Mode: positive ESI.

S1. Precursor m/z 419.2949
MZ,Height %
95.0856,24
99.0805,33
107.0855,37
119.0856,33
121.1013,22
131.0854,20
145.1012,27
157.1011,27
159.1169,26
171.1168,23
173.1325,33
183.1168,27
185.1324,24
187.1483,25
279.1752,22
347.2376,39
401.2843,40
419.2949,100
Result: Ion formula probably C29H39O2+. Retention 218 s.
Fragment ions: 95.0856: C7H11+ | 99.0805: C6H11O+ | 107.0855: C8H11+ | 119.0856: C9H11+ | 183.1168: C14H15+ | 185.1324: C14H17+ | 187.1483: C14H19+ | 279.1752: C20H23O+ | 347.2376: C25H31O+ (C4H8O lost) | 401.2843: C29H37O+ (H2O lost) | 419.2949: C29H39O2+ precursor

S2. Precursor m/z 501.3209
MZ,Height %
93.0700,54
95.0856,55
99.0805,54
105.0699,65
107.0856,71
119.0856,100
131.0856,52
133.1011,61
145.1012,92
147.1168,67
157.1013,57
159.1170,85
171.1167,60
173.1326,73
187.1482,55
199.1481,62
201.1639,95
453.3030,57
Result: The ion is C30H45O6+. Retention 221 s.
Fragment ions: 93.0700: C7H9+ | 95.0856: C7H11+ | 99.0805: C6H11O+ | 105.0699: C8H9+ | 107.0856: C8H11+ | 119.0856: C9H11+ | 187.1482: C14H19+ | 199.1481: C15H19+ | 201.1639: C15H21+

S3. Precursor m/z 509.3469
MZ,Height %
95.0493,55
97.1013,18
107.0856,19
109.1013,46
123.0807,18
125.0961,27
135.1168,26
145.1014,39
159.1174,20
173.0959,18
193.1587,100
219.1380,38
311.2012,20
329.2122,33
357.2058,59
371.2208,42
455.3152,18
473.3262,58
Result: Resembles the [M+H]+ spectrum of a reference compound (CC(CC(O)C(C)(O)C1CCC2(O)C3=C(CCC12C)C1(C)CC(O)C(O)CC1C(=O)C3)C(C)(C)O, m/z 495.3316); the precursor differs by +CH2. Formula C29H48O7, [M+H]+. Reads as one more CH2 (methylated form or homolog). Treat the relationship as a lead only. Retention 222 s.
Fragment ions: 95.0493: C6H7O+ | 97.1013: C7H13+ | 107.0856: C8H11+ | 109.1013: C8H13+ | 123.0807: C8H11O+ | 125.0961: C8H13O+ | 173.0959: C12H13O+ | 193.1587: C13H21O+ | 219.1380: C14H19O2+ | 455.3152: C29H43O4+ (3 H2O lost) | 473.3262: C29H45O5+ (2 H2O lost)

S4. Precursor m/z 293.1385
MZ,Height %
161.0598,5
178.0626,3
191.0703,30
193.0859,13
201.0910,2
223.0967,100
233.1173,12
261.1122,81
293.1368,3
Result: The ion is C16H21O5+. Retention 223 s.
Fragment ions: 161.0598: C10H9O2+ | 191.0703: C11H11O3+ | 193.0859: C11H13O3+ | 223.0967: C12H15O4+ (C4H6O lost) | 233.1173: C14H17O3+ (C2H4O2 lost) | 261.1122: C15H17O4+ (CH4O lost) | 293.1368: C16H21O5+ precursor

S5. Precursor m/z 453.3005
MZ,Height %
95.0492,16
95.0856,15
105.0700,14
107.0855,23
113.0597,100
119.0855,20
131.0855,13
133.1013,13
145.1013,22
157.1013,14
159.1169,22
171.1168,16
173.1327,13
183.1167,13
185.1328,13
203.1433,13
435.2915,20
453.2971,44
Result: The ion is C29H41O4+. Retention 215 s.
Fragment ions: 95.0492: C6H7O+ | 95.0856: C7H11+ | 105.0700: C8H9+ | 107.0855: C8H11+ | 113.0597: C6H9O2+ | 119.0855: C9H11+ | 183.1167: C14H15+ | 185.1328: C14H17+ | 203.1433: C14H19O+ | 453.2971: C29H41O4+ precursor

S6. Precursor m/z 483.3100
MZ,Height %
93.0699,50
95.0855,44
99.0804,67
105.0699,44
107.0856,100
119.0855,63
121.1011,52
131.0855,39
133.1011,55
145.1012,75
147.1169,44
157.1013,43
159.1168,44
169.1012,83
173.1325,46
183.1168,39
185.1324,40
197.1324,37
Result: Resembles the [M+H-H2O]+ spectrum of Alisol F 24-acetate (CC(=O)OC(C1CC(C)C2=C3CC(O)C4C5(C)CCC(=O)C(C)(C)C5CCC4(C)C3(C)CC2O1)C(C)(C)O, m/z 513.3575); the precursor differs by -C2H6. Ion formula C30H43O5+. Treat the relationship as a lead only. Retention 216 s.
Fragment ions: 93.0699: C7H9+ | 95.0855: C7H11+ | 105.0699: C8H9+ | 107.0856: C8H11+ | 119.0855: C9H11+ | 169.1012: C13H13+ | 183.1168: C14H15+ | 185.1324: C14H17+ | 197.1324: C15H17+

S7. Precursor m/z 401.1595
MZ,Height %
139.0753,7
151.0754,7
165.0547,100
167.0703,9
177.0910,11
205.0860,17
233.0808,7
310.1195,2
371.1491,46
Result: The ion is C22H25O7+. Retention 215 s.
Fragment ions: 139.0753: C8H11O2+ | 151.0754: C9H11O2+ | 165.0547: C9H9O3+ | 167.0703: C9H11O3+ | 177.0910: C11H13O2+ | 205.0860: C12H13O3+ | 233.0808: C13H13O4+ | 371.1491: C21H23O6+ (CH2O lost)

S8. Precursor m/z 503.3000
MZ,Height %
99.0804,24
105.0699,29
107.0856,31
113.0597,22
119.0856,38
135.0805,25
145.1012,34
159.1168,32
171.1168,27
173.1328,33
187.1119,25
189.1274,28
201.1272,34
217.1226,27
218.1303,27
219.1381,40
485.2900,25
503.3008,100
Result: Ion formula probably C29H43O7+. Retention 221 s.
Fragment ions: 99.0804: C6H11O+ | 105.0699: C8H9+ | 107.0856: C8H11+ | 113.0597: C6H9O2+ | 119.0856: C9H11+ | 135.0805: C9H11O+ | 187.1119: C13H15O+ | 189.1274: C13H17O+ | 201.1272: C14H17O+ | 217.1226: C14H17O2+ | 218.1303: C14H18O2+• | 219.1381: C14H19O2+ | 485.2900: C29H41O6+ (H2O lost) | 503.3008: C29H43O7+ precursor

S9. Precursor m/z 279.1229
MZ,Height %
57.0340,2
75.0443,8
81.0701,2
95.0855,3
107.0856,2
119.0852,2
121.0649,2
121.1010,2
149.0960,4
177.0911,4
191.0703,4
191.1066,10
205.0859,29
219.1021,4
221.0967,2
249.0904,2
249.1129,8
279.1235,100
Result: The ion is C15H19O5+. Retention 223 s.
Fragment ions: 57.0340: C3H5O+ | 75.0443: C3H7O2+ | 81.0701: C6H9+ | 95.0855: C7H11+ | 107.0856: C8H11+ | 119.0852: C9H11+ | 121.0649: C8H9O+ | 149.0960: C10H13O+ | 177.0911: C11H13O2+ | 191.0703: C11H11O3+ (C4H8O2 lost) | 191.1066: C12H15O2+ (C3H4O3 lost) | 205.0859: C12H13O3+ (C3H6O2 lost) | 219.1021: C13H15O3+ (C2H4O2 lost) | 249.1129: C14H17O4+ (CH2O lost) | 279.1235: C15H19O5+ precursor

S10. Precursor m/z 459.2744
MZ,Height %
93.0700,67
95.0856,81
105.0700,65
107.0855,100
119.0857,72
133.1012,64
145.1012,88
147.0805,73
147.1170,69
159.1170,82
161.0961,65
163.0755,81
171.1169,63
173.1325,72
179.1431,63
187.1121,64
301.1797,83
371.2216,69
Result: C27H39O6+; most likely C27H38O6 as [M+H]+. No structure assigned. Retention 215 s.
Fragment ions: 93.0700: C7H9+ | 95.0856: C7H11+ | 105.0700: C8H9+ | 107.0855: C8H11+ | 119.0857: C9H11+ | 147.0805: C10H11O+ | 161.0961: C11H13O+ | 163.0755: C10H11O2+ | 179.1431: C12H19O+ | 187.1121: C13H15O+ | 301.1797: C19H25O3+ | 371.2216: C23H31O4+ (C4H8O2 lost)

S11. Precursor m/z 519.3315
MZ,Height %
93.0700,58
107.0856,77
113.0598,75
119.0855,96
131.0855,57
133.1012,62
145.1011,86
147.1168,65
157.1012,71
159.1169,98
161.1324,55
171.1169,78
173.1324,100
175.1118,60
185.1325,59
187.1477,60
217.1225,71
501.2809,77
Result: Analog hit: 11-Anhydro-16-oxoalisol A | CC(CC(O)C(O)C(C)(C)O)C1=C2C=CC3C4(C)CCC(=O)C(C)(C)C4CCC3(C)C2(C)CC1=O | [M+H]+ | delta +31.9898 | +O2. Ion C30H47O7+, neutral C30H46O7. Treat the relationship as a lead only. Retention 224 s.
Fragment ions: 93.0700: C7H9+ | 107.0856: C8H11+ | 113.0598: C6H9O2+ | 119.0855: C9H11+ | 175.1118: C12H15O+ | 185.1325: C14H17+ | 187.1477: C14H19+ | 217.1225: C14H17O2+

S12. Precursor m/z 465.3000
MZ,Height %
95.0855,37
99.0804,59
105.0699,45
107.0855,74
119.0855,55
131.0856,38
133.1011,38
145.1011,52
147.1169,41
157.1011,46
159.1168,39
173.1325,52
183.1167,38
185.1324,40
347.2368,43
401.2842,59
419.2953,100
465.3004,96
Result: The ion is C30H41O4+. Retention 217 s.
Fragment ions: 95.0855: C7H11+ | 99.0804: C6H11O+ | 105.0699: C8H9+ | 107.0855: C8H11+ | 119.0855: C9H11+ | 183.1167: C14H15+ | 185.1324: C14H17+ | 347.2368: C25H31O+ | 401.2842: C29H37O+ (CH2O2 + H2O lost) | 419.2953: C29H39O2+ (CH2O2 lost) | 465.3004: C30H41O4+ precursor

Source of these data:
Source given for the study: environmental samples
Instrument: Q Exactive
Method: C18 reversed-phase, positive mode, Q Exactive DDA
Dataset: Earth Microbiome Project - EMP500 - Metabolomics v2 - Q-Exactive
